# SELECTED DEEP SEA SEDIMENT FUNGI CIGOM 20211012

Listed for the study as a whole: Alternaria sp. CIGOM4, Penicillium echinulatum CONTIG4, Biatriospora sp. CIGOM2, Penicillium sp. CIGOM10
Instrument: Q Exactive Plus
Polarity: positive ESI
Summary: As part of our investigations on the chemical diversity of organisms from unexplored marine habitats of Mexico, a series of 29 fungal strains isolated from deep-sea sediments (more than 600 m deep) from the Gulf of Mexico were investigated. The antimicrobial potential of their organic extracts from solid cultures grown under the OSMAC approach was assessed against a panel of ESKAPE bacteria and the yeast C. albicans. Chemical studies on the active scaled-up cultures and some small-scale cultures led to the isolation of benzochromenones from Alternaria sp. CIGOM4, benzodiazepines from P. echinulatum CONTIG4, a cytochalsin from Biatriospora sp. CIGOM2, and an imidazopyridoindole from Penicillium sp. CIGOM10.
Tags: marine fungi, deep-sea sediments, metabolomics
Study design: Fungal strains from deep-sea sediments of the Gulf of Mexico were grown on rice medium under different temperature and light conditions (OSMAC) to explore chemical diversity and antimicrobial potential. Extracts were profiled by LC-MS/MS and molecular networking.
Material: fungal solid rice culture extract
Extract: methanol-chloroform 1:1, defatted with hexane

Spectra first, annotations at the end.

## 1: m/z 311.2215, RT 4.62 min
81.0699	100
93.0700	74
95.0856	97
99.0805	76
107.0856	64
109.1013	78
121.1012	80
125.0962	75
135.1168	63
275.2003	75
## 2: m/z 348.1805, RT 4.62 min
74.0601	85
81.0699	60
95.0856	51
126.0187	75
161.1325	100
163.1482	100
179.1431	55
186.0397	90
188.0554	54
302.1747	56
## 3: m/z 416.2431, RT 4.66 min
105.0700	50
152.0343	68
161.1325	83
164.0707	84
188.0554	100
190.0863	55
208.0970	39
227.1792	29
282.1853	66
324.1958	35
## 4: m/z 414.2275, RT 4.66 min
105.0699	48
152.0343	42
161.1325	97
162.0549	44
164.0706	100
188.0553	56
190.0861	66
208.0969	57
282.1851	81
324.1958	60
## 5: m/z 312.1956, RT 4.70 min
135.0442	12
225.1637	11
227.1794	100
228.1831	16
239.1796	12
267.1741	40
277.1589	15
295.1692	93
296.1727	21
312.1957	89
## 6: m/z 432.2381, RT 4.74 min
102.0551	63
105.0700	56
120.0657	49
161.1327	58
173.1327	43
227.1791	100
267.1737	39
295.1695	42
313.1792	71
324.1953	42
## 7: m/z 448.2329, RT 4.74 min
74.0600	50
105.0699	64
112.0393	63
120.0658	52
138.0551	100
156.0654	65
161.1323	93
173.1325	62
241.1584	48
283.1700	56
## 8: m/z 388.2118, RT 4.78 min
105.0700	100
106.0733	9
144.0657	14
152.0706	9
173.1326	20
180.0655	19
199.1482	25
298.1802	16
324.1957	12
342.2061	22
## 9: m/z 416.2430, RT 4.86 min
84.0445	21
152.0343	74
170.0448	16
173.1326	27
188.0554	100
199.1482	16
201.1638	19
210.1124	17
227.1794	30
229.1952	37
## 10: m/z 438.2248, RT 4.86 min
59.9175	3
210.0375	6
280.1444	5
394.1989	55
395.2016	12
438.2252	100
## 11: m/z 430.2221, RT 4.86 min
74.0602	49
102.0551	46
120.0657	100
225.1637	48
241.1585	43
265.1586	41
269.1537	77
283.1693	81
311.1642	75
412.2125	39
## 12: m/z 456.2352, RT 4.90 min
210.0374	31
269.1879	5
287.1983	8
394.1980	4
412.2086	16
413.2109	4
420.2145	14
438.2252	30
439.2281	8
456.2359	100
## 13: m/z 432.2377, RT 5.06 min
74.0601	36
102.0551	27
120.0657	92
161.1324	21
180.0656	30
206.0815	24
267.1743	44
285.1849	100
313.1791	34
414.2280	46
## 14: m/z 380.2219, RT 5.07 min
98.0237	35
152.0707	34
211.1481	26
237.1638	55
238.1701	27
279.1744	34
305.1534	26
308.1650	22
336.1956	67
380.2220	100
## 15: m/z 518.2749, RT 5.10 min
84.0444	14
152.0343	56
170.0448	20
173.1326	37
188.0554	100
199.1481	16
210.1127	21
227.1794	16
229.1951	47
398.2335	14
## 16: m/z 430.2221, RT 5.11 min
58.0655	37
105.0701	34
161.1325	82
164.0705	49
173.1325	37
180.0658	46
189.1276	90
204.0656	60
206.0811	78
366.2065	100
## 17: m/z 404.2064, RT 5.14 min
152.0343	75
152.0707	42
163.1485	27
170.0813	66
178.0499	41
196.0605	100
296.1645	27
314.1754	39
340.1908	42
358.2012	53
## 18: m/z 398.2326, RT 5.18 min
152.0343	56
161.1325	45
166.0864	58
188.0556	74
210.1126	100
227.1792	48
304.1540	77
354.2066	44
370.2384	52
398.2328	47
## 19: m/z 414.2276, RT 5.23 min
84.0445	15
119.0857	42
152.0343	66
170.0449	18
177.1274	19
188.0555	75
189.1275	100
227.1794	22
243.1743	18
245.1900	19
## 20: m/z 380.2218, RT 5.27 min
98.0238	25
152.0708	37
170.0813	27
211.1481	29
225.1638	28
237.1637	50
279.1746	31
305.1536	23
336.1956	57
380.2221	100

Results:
1 (311.2215): Ion formula C18H31O4+; adduct and structure open.
2 (348.1805): Ion C19H26NO5+, likely [M+H]+ of C19H25NO5; structure open.
3 (416.2431): Tentative composition C24H34NO5+.
4 (414.2275): Ion formula C24H32NO5+; adduct and structure open.
5 (312.1956): Ion formula C20H26NO2+; adduct and structure open.
6 (432.2381): Ion C24H34NO6+, likely [M+H]+ of C24H33NO6; structure open.
7 (448.2329): Ion C24H34NO7+, likely [M+H]+ of C24H33NO7; structure open.
8 (388.2118): Ion formula C22H30NO5+; adduct and structure open.
9 (416.2430): Ion C24H34NO5+, likely [M+H]+ of C24H33NO5; structure open.
10 (438.2248): Ion C24H33NNaO5+, likely [M+Na]+ of C24H33NO5; structure open.
11 (430.2221): Ion formula C24H32NO6+; adduct and structure open.
12 (456.2352): Ion C24H35NNaO6+, likely [M+Na]+ of C24H35NO6; structure open.
13 (432.2377): Ion formula C24H34NO6+; adduct and structure open.
14 (380.2219): Ion formula C24H30NO3+; adduct and structure open.
15 (518.2749): Ion C28H40NO8+, likely [M+H]+ of C28H39NO8; structure open.
16 (430.2221): Ion formula C24H32NO6+; adduct and structure open.
17 (404.2064): Ion C22H30NO6+, likely [M+H]+ of C22H29NO6; structure open.
18 (398.2326): Ion C24H32NO4+, likely [M+H]+ of C24H31NO4; structure open.
Chance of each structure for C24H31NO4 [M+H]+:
- Altercrasin E, CC=CC1C=C2C=CC3CC(C)CCC3C2(C)C(=O)C12C(=O)NC(C(C)O)C2=O, p=10%
- CC=CC=CC1C=CC2CC(C)C=CC2C1(C)C(O)=C1C(=O)NC(C(C)O)C1=O (in silico), p=10%
- other, p=80%
19 (414.2276): Ion C24H32NO5+, likely [M+H]+ of C24H31NO5; structure open.
20 (380.2218): Ion formula C24H30NO3+; adduct and structure open.
